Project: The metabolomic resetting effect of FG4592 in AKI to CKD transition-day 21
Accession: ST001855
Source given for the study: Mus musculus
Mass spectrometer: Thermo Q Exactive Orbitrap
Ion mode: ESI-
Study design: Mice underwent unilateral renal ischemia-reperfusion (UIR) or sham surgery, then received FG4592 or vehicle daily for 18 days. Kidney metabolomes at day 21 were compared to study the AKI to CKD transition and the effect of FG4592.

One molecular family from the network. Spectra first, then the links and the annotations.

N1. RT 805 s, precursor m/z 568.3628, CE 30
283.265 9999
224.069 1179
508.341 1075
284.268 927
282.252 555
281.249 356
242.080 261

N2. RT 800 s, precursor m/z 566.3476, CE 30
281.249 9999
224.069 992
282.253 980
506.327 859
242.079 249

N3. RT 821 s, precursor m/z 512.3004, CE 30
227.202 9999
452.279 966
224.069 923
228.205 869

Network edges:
N2 to N1: +2.015, +H2
N3 to N2: +54.047, +C4H6

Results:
N1: Fragments are those of a lysophosphatidylcholine. Mass fits LPC 18:0, C26H54NO7P, as [M+HCOO]-.
N2: [M+HCOO]- of LPC 18:1, C26H52NO7P (rule-based lipid annotation).
N3: [M+HCOO]- of C22H46NO7P. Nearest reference: LPC 14:0; the fit is partial.
